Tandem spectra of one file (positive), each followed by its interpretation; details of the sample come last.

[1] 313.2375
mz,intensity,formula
57.070,30,C4H9+
67.055,26,C5H7+
69.070,19,C5H9+
81.070,41,C6H9+
85.101,88,C6H13+
93.070,20,C7H9+
95.086,43,C7H11+
107.086,18,C8H11+
109.101,25,C8H13+
113.096,100,C7H13O+
121.101,34,C9H13+
141.128,19,
147.117,20,C11H15+
149.096,21,C10H13O+
155.107,23,
165.128,34,C11H17O+
277.216,48,C18H29O2+ (2 H2O lost)
295.227,72,C18H31O3+ (H2O lost)
Annotation: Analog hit: FA 18:1;O2 | [M+H-H2O]+ | delta +15.9949 | +O. That gives C18H33O4+. The link is tentative. Elutes at 4.1 min.

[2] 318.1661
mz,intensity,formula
84.045,20,C4H6NO+
86.097,79,C5H12N+
96.044,11,C5H6NO+
102.055,36,C4H8NO2+
116.071,14,C5H10NO2+
124.040,27,C6H6NO2+
132.102,56,C6H14NO2+
137.071,11,C7H9N2O+
141.066,90,C6H9N2O2+
143.082,9,C6H11N2O2+
159.077,100,C6H11N2O3+
161.092,13,C6H13N2O3+
187.072,59,C7H11N2O4+
189.087,10,C7H13N2O4+
197.129,9,C10H17N2O2+
211.087,16,
243.134,12,C11H19N2O4+ (C2H5NO2 lost)
301.118,36,
Annotation: Likely formula C13H23N3O6 ([M+H]+, ion C13H24N3O6+). Likely class: Carboxylic acids and derivatives. Estimated probability 0.98. Elutes at 0.8 min.
Candidates for C13H23N3O6 [M+H]+, with the chance of each: Gly-Glu-Ile, CCC(C)C(NC(=O)C(CCC(=O)O)NC(=O)CN)C(=O)O 0.10 | Gly-Glu-Leu, CC(C)CC(NC(=O)C(CCC(=O)O)NC(=O)CN)C(=O)O 0.09 | other 0.81

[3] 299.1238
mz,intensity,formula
87.044,17,C4H7O2+
148.076,8,C9H10NO+
160.076,10,C10H10NO+
176.071,6,C10H10NO2+
178.087,36,C10H12NO2+
194.082,51,C10H12NO3+
196.097,8,C10H14NO3+
203.082,8,C11H11N2O2+ (C2H8O4 lost)
204.066,10,C11H10NO3+ (C2H9NO3 lost)
221.092,36,C11H13N2O3+ (C2H6O3 lost)
222.076,100,C11H12NO4+ (C2H7NO2 lost)
223.080,13,
236.092,24,C12H14NO4+ (CH5NO2 lost)
239.103,37,C11H15N2O4+ (C2H4O2 lost)
246.076,44,C13H12NO4+ (2 H2O + NH3 lost)
247.080,6,
264.087,92,C13H14NO5+ (H2O + NH3 lost)
265.090,15,
Annotation: Composition C13H19N2O6+; not identified further. Estimated probability 0.94. Elutes at 0.9 min.

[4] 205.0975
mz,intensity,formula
87.044,4,
90.977,7,
118.065,7,C8H8N+ (C3H5NO2 lost)
123.117,3,
128.951,3,
132.081,3,C9H10N+ (C2H3NO2 lost)
140.144,7,
144.081,11,C10H10N+ (CH3NO2 lost)
146.060,85,C9H8NO+ (C2H5NO lost)
147.064,6,
159.092,6,C10H11N2+ (CH2O2 lost)
160.043,4,
163.940,4,
170.061,4,C11H8NO+ (H2O + NH3 lost)
186.149,3,
188.071,100,C11H10NO2+ (NH3 lost)
189.074,15,
205.098,7,C11H13N2O2+ precursor
Annotation: Tentative: Tryptophan (C11H12N2O2, [M+H]+), c1cccc2[nH]cc(CC(N)C(=O)O)c12, or a close isomer. Ambiguous: O=C(O)CNCc1c[nH]c2ccccc12 fits too. Belongs to Indoles and derivatives. Elutes at 1.2 min.

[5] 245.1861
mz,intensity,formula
69.070,5,C5H9+
72.081,10,C4H10N+
86.060,3,
86.097,100,C5H12N+
87.100,5,
132.102,30,C6H14NO2+
185.165,2,C10H21N2O+ (C2H4O2 lost)
245.186,5,C12H25N2O3+ precursor
Annotation: H-Leu-Ile-OH, C12H24N2O3, [M+H]+, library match (level 2). SMILES CCC(C)C(NC(=O)C(N)CC(C)C)C(=O)O No standard was run, so an isomer is possible. Compound class: Organic acids and derivatives / Carboxylic acids and derivatives. Elutes at 2.5 min.

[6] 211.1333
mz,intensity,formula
69.070,13,C5H9+
89.060,11,
91.054,12,C7H7+
93.070,12,C7H9+
105.070,18,C8H9+
108.081,17,
109.065,13,C7H9O+
133.101,100,C10H13+ (C2H6O3 lost)
136.076,21,
147.117,29,C11H15+ (CH2O2 + H2O lost)
150.092,15,
151.112,58,C10H15O+ (C2H4O2 lost)
155.070,21,C8H11O3+ (C4H8 lost)
168.102,25,
175.112,12,C12H15O+ (2 H2O lost)
193.123,24,C12H17O2+ (H2O lost)
194.118,31,
211.133,36,C12H19O3+ precursor
Annotation: Likely formula C12H18O3 ([M+H]+, ion C12H19O3+). Estimated probability 0.97. Elutes at 2.5 min.
Candidates for C12H18O3 [M+H]+, with the chance of each: Jasmonic acid, CCC=CCC1C(=O)CCC1CC(=O)O 0.50 | Botryosphaerinone, CCC=CCC1CC(=O)CC1CC(=O)O 0.03 | other 0.47

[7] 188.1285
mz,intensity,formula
57.034,5,C3H5O+
69.070,3,
86.097,100,C5H12N+
87.100,5,
132.102,24,C6H14NO2+ (C3H4O lost)
142.123,25,C8H16NO+ (CH2O2 lost)
143.126,2,
Annotation: Likely formula C9H17NO3 ([M+H]+, ion C9H18NO3+). Likely class: Carboxylic acids and derivatives. Estimated probability 0.98. Elutes at 2.7 min.
Candidates for C9H17NO3 [M+H]+, with the chance of each: 4-methyl-2-(propanoylamino)pentanoic acid, CCC(=O)NC(CC(C)C)C(=O)O 0.22 | other 0.78

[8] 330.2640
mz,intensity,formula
55.055,13,C4H7+
67.055,15,C5H7+
81.070,29,C6H9+
83.086,14,C6H11+
95.086,12,C7H11+
97.101,60,C7H13+
98.984,34,
107.086,35,C8H11+
109.101,16,C8H13+
121.101,13,C9H13+
125.096,76,C8H13O+
135.117,15,C10H15+
151.112,12,C10H15O+
171.102,51,C9H15O3+
189.113,100,C9H17O4+
195.138,14,
277.217,89,C18H29O2+ (2 H2O + NH3 lost)
295.227,36,C18H31O3+ (H2O + NH3 lost)
Annotation: Likely formula C18H32O4 ([M+NH4]+, ion C18H36NO4+). Likely class: Fatty Acyls. Estimated probability 0.96. Elutes at 4.7 min.

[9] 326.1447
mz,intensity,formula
59.050,10,C3H7O+
84.081,7,
101.060,8,C5H9O2+
127.039,31,C6H7O3+
129.018,11,C5H5O4+
139.003,26,
157.013,11,C6H5O5+
169.050,30,C8H9O4+
175.034,6,
187.060,16,
197.045,51,C9H9O5+
215.055,9,C9H11O6+
245.102,10,C11H17O6+ (CH7NO3 lost)
255.086,100,C12H15O6+ (H9NO3 lost)
256.090,14,
273.097,66,C12H17O7+ (2 H2O + NH3 lost)
274.100,12,
291.107,15,C12H19O8+ (H2O + NH3 lost)
Annotation: Likely formula C12H20O9 ([M+NH4]+, ion C12H24NO9+). Likely class: Carboxylic acids and derivatives. Estimated probability 0.98. Elutes at 1.2 min.

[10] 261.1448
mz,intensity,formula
84.044,33,C4H6NO+
86.060,3,C4H8NO+
86.097,100,C5H12N+
87.100,6,
130.050,15,C5H8NO3+
132.102,75,C6H14NO2+
133.106,4,
142.050,3,C6H8NO3+
198.113,14,C10H16NO3+ (CH5NO2 lost)
244.118,13,C11H18NO5+ (NH3 lost)
261.145,17,C11H21N2O5+ precursor
Annotation: Neutral formula C11H20N2O5 ([M+H]+); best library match gamma-Glutamylleucine, SMILES CC(C)CC(NC(=O)CCC(N)C(=O)O)C(=O)O. No standard was run, so an isomer is possible. Belongs to Organic acids and derivatives / Carboxylic acids and derivatives. Elutes at 1.2 min.

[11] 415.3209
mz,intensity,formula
81.070,8,C6H9+
91.892,5,
95.086,10,C7H11+
105.070,5,C8H9+
107.086,8,C8H11+
109.101,7,C8H13+
111.044,5,C6H7O2+
119.086,100,C9H11+
120.089,12,
121.102,5,C9H13+
135.081,7,C9H11O+
171.117,5,C13H15+
213.164,5,C16H21+
215.180,21,C16H23+
216.183,6,
397.311,10,C27H41O2+ (H2O lost)
398.314,6,
415.321,55,C27H43O3+ precursor
Annotation: Composition C27H43O3+; not identified further. Estimated probability 1.00. Elutes at 5.0 min.

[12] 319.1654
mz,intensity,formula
86.097,9,C5H12N+
105.070,24,C8H9+
108.081,5,C7H10N+
124.076,34,C7H10NO+
136.076,7,C8H10NO+
150.092,28,C9H12NO+
152.071,9,C8H10NO2+
166.087,9,C9H12NO2+
178.087,17,C10H12NO2+
194.082,13,C10H12NO3+
195.090,21,C10H13NO3+•
196.098,30,C10H14NO3+
257.165,21,C16H21N2O+ (CH2O3 lost)
283.145,6,C17H19N2O2+ (2 H2O lost)
291.171,5,C16H23N2O3+ (CO lost)
301.155,42,C17H21N2O3+ (H2O lost)
302.159,9,
319.166,100,C17H23N2O4+ precursor
Annotation: Composition C17H23N2O4+; not identified further. Estimated probability 0.98. Elutes at 2.9 min.

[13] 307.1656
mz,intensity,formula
70.065,5,C4H8N+
116.071,4,C5H10NO2+
124.076,7,C7H10NO+
126.092,5,C7H12NO+
136.076,11,C8H10NO+
138.092,28,C8H12NO+
144.102,4,C7H14NO2+
152.071,19,C8H10NO2+
164.071,100,C9H10NO2+
165.074,9,
166.086,4,C9H12NO2+
170.081,5,C8H12NO3+
180.102,5,C10H14NO2+
182.082,28,C9H12NO3+
184.079,7,
289.154,6,C16H21N2O3+ (H2O lost)
291.157,5,
307.166,9,C16H23N2O4+ precursor
Annotation: Composition C16H23N2O4+; not identified further. Estimated probability 0.99. Elutes at 2.9 min.

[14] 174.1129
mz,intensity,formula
69.070,3,
86.097,100,C5H12N+ (C3H4O3 lost)
87.100,6,
128.107,46,C7H14NO+ (CH2O2 lost)
129.111,3,
132.102,18,C6H14NO2+ (C2H2O lost)
156.102,3,C8H14NO2+ (H2O lost)
Annotation: Putatively N-acetyl-l-leucine (C8H15NO3, [M+H]+): N(C(C)=O)C(CC(C)C)C(=O)O Could also be N-Acetyl-D-allo-isoleucine (CCC(C)C(NC(C)=O)C(=O)O). Belongs to Carboxylic acids and derivatives. Elutes at 2.3 min.

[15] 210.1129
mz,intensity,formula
67.055,5,C5H7+
81.070,5,C6H9+
83.086,8,C6H11+
95.086,7,C7H11+
123.081,6,C8H11O+ (C3H5NO2 lost)
124.076,100,C7H10NO+ (C4H6O2 lost)
125.079,8,
126.092,13,C7H12NO+ (C4H4O2 lost)
147.117,4,
150.091,5,C9H12NO+ (C2H4O2 lost)
164.107,19,C10H14NO+ (CH2O2 lost)
165.091,7,C10H13O2+ (CH3NO lost)
165.111,4,
166.123,4,C10H16NO+ (CO2 lost)
168.103,5,C9H14NO2+ (C2H2O lost)
192.102,15,C11H14NO2+ (H2O lost)
194.118,10,
210.113,34,C11H16NO3+ precursor
Annotation: Composition C11H16NO3+; not identified further. Estimated probability 0.99. Elutes at 3.0 min.

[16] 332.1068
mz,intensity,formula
86.096,11,
86.099,3,
116.070,4,
120.080,3,
124.075,6,
149.070,20,
166.032,21,C8H8NOS+
173.129,37,
174.132,3,
184.043,4,
201.124,9,
280.108,53,C16H14N3O2+ (H4OS lost)
281.116,37,C16H15N3O2+•
282.119,6,
288.151,4,
314.096,100,C16H16N3O2S+ (H2O lost)
315.099,17,
332.107,21,C16H18N3O3S+ precursor
Annotation: Likely formula C16H17N3O3S ([M+H]+, ion C16H18N3O3S+). Likely class: Benzimidazoles. Estimated probability 0.97. Elutes at 2.6 min.
Candidates for C16H17N3O3S [M+H]+, with the chance of each: COc1ccc2nc(SCc3[nH]cc(C)c(=O)c3CO)[nH]c2c1 (in silico) 0.15 | COc1ccc2nc(S(=O)Cc3[nH]cc(C)c(=O)c3C)[nH]c2c1 0.11 | other 0.74

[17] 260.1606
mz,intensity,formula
70.065,9,C4H8N+
72.081,13,C4H10N+
81.034,8,C5H5O+
83.061,16,C4H7N2+
84.045,17,C4H6NO+
84.081,13,C5H10N+
86.096,100,C5H12N+
101.071,97,C4H9N2O+
121.065,53,C8H9O+
129.066,51,C5H9N2O2+
132.102,97,C6H14NO2+
182.129,8,C9H16N3O+ (C2H6O3 lost)
183.113,31,C9H15N2O2+ (C2H7NO2 lost)
197.129,14,C10H17N2O2+ (CH5NO2 lost)
215.139,6,C10H19N2O3+ (CH3NO lost)
238.975,36,
242.150,38,C11H20N3O3+ (H2O lost)
243.134,21,C11H19N2O4+ (NH3 lost)
Annotation: Likely formula C11H21N3O4 ([M+H]+, ion C11H22N3O4+). Likely class: Carboxylic acids and derivatives. Estimated probability 0.97. Elutes at 0.8 min.

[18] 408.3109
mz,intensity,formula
90.977,9,
95.086,9,C7H11+
145.101,38,C11H13+
147.117,10,C11H15+
149.133,15,C11H17+
161.132,9,C12H17+
201.164,9,C15H21+
215.180,13,C16H23+
309.258,100,C23H33+ (CH9NO4 lost)
310.261,19,
319.241,9,
327.268,12,C23H35O+ (CH7NO3 lost)
337.253,27,C24H33O+ (H9NO3 lost)
355.263,72,C24H35O2+ (2 H2O + NH3 lost)
356.267,19,
373.274,71,C24H37O3+ (H2O + NH3 lost)
374.277,22,
391.284,19,C24H39O4+ (NH3 lost)
Annotation: Composition C24H42NO4+; not identified further. Likely class: Steroids and steroid derivatives. Estimated probability 1.00. Elutes at 4.7 min.

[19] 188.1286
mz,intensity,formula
69.070,7,C5H9+
82.065,3,
83.086,6,C6H11+
95.086,7,C7H11+ (C2H7NO3 lost)
96.044,8,C5H6NO+ (C4H12O2 lost)
96.081,6,C6H10N+ (C3H8O3 lost)
97.065,4,C6H9O+ (C3H9NO2 lost)
110.060,24,C6H8NO+ (C3H10O2 lost)
110.097,50,C7H12N+ (C2H6O3 lost)
111.100,4,
138.092,100,C8H12NO+ (CH6O2 lost)
139.095,8,
140.107,15,C8H14NO+ (CH4O2 lost)
142.032,3,
156.102,55,C8H14NO2+ (CH4O lost)
157.105,4,
170.118,62,C9H16NO2+ (H2O lost)
171.121,7,
Annotation: Likely formula C9H17NO3 ([M+H]+, ion C9H18NO3+). Estimated probability 0.99. Elutes at 2.2 min.

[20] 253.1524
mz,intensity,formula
60.045,37,C2H6NO+
120.081,43,C8H10N+
121.084,4,
140.035,13,
140.069,16,C5H11NNaO2+
148.112,3,C10H14N+
154.084,16,C6H13NNaO2+ (C5H9NO lost)
163.087,3,
166.086,57,C9H12NO2+ (C2H10NNaO lost)
167.090,5,
191.082,6,
207.113,13,
219.077,8,
219.113,3,
235.108,3,
237.087,3,
237.123,4,
253.152,100,C11H22N2NaO3+ precursor
Annotation: Likely formula C11H22N2O3 ([M+Na]+, ion C11H22N2NaO3+). Likely class: Carboxylic acids and derivatives. Estimated probability 0.97. Elutes at 0.9 min.
Candidates for C11H22N2O3 [M+Na]+, with the chance of each: ValylIsoleucine, CCC(C)C(NC(=O)C(N)C(C)C)C(=O)O 0.05 | Valylleucine, CC(C)CC(NC(=O)C(N)C(C)C)C(=O)O 0.04 | H-Ile-Val-OH, CCC(C)C(N)C(=O)NC(C(=O)O)C(C)C 0.03 | Leucylvaline, CC(C)CC(N)C(=O)NC(C(=O)O)C(C)C 0.03 | other 0.85

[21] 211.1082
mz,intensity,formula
82.065,12,C5H8N+
87.044,10,C4H7O2+
105.070,4,
150.092,100,C9H12NO+ (CH3NO2 lost)
151.095,9,
168.102,46,C9H14NO2+ (HNCO lost)
169.105,4,
176.071,13,C10H10NO2+ (H2O + NH3 lost)
194.082,7,C10H12NO3+ (NH3 lost)
194.118,2,
211.108,8,C10H15N2O3+ precursor
Annotation: Likely formula C10H14N2O3 ([M+H]+, ion C10H15N2O3+). Estimated probability 0.86. Elutes at 2.3 min.

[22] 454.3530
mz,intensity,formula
81.070,8,C6H9+
95.086,13,C7H11+
107.086,10,C8H11+
109.101,10,C8H13+
113.096,9,C7H13O+
119.086,8,C9H11+
121.101,9,C9H13+
129.091,29,C7H13O2+
133.102,10,C10H13+
145.101,12,C11H13+
147.117,9,C11H15+
159.117,10,C12H15+
365.284,21,C26H37O+ (H11NO4 lost)
383.294,28,C26H39O2+ (H9NO3 lost)
384.298,9,
385.311,12,
401.305,100,C26H41O3+ (2 H2O + NH3 lost)
402.308,33,
Annotation: Likely formula C26H44O5 ([M+NH4]+, ion C26H48NO5+). Likely class: Steroids and steroid derivatives. Estimated probability 0.92. Elutes at 4.1 min.

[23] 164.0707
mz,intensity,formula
57.070,4,
89.060,3,
91.054,4,
100.024,3,
105.070,2,
120.081,11,C8H10N+ (CO2 lost)
124.087,3,
136.076,100,C8H10NO+ (CO lost)
137.079,10,
164.071,28,C9H10NO2+ precursor
Annotation: Composition C9H10NO2+; not identified further. Estimated probability 0.95. Elutes at 3.1 min.

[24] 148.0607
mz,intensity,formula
56.050,7,C3H6N+ (C2H4O4 lost)
84.044,100,C4H6NO+ (CH2O2 + H2O lost)
84.081,54,
87.044,5,C4H7O2+ (CH3NO2 lost)
88.039,6,C3H6NO2+ (C2H4O2 lost)
88.953,12,
89.940,10,
97.008,5,
102.055,32,C4H8NO2+ (CH2O2 lost)
105.963,7,
107.950,11,
121.966,5,
123.964,9,
130.008,7,
130.050,26,C5H8NO3+ (H2O lost)
130.086,20,
130.967,16,
148.061,6,C5H10NO4+ precursor
Annotation: Best structure, with high confidence: glutamic acid, NC(CCC(=O)O)C(=O)O (C5H9NO4, [M+H]+). Likely class: Carboxylic acids and derivatives. Estimated probability 0.95. Elutes at 0.9 min.
Candidates for C5H9NO4 [M+H]+, with the chance of each: glutamic acid, NC(CCC(=O)O)C(=O)O 0.95 | other 0.05

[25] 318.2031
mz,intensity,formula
60.045,7,C2H6NO+
70.065,8,C4H8N+
72.081,8,C4H10N+
84.045,3,
84.081,8,C5H10N+
86.097,32,C5H12N+
87.055,9,C3H7N2O+
110.071,3,
116.071,3,
128.107,8,C7H14NO+
143.118,4,
144.081,4,C10H10N+
173.129,100,C8H17N2O2+
174.132,8,
181.145,15,
187.144,3,
201.124,18,C9H17N2O3+
202.108,3,
Annotation: Likely formula C14H27N3O5 ([M+H]+, ion C14H28N3O5+). Likely class: Carboxylic acids and derivatives. Estimated probability 0.98. Elutes at 2.0 min.
Candidates for C14H27N3O5 [M+H]+, with the chance of each: Ser-Ile-Val, CCC(C)C(NC(=O)C(N)CO)C(=O)NC(C(=O)O)C(C)C 0.35 | Ser-Leu-Val, CC(C)CC(NC(=O)C(N)CO)C(=O)NC(C(=O)O)C(C)C 0.11 | other 0.54

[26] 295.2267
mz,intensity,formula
67.055,63,C5H7+
69.070,34,C5H9+
71.086,48,C5H11+
79.054,33,C6H7+
81.070,72,C6H9+
93.070,50,C7H9+
95.086,78,C7H11+
97.101,55,C7H13+
99.081,43,C6H11O+
107.086,52,C8H11+
109.101,56,C8H13+
121.101,38,C9H13+
125.096,53,C8H13O+
135.117,47,C10H15+
145.101,32,C11H13+
151.112,53,C10H15O+
161.133,32,C12H17+
277.216,100,C18H29O2+ (H2O lost)
Annotation: Composition C18H31O3+; not identified further. Estimated probability 1.00. Elutes at 4.6 min.

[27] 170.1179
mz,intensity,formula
67.055,9,C5H7+
69.070,11,C5H9+
85.065,18,C5H9O+ (C4H7NO lost)
88.953,16,
93.070,14,C7H9+ (C2H7NO2 lost)
95.086,38,C7H11+ (C2H5NO2 lost)
96.044,9,C5H6NO+ (C4H10O lost)
97.065,12,C6H9O+ (C3H7NO lost)
110.060,45,C6H8NO+ (C3H8O lost)
110.097,43,C7H12N+ (C2H4O2 lost)
113.096,10,C7H13O+ (C2H3NO lost)
127.112,14,C8H15O+ (HNCO lost)
130.967,13,
138.092,100,C8H12NO+ (CH4O lost)
139.095,10,
140.107,36,C8H14NO+ (CH2O lost)
148.977,14,
170.118,61,C9H16NO2+ precursor
Annotation: Composition C9H16NO2+; not identified further. Estimated probability 1.00. Elutes at 2.3 min.

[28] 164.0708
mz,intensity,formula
55.055,8,C4H7+
57.070,16,
89.060,18,
91.054,4,
93.070,2,
100.024,4,
101.096,2,
120.081,15,C8H10N+ (CO2 lost)
123.080,4,
124.076,2,
124.087,3,
136.076,100,C8H10NO+ (CO lost)
137.079,7,
140.030,3,
140.071,2,
142.967,2,
164.071,31,C9H10NO2+ precursor
Annotation: Composition C9H10NO2+; not identified further. Estimated probability 0.95. Elutes at 2.7 min.

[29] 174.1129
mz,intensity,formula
71.049,5,C4H7O+
86.097,6,C5H12N+ (C3H4O3 lost)
87.044,12,C4H7O2+ (C4H9NO lost)
90.055,11,C3H8NO2+ (C5H8O lost)
97.008,7,
97.065,7,C6H9O+ (C2H7NO2 lost)
106.992,22,
111.081,6,C7H11O+ (CH5NO2 lost)
125.003,27,
126.956,5,
128.107,5,C7H14NO+ (CH2O2 lost)
132.903,5,
138.091,5,C8H12NO+ (2 H2O lost)
139.076,6,C8H11O2+ (H2O + NH3 lost)
156.102,100,C8H14NO2+ (H2O lost)
157.105,6,
158.003,15,
174.113,7,C8H16NO3+ precursor
Annotation: Composition C8H16NO3+; not identified further. Estimated probability 0.95. Elutes at 1.9 min.

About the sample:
Source: Homo sapiens
Instrument: Q Exactive
Study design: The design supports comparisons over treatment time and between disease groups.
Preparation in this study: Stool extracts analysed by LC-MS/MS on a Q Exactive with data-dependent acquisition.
Time: week 2
Material: feces
Clinical group: inflammatory bowel disease
Data set: Untargeted Metabolomics Samples UCSD
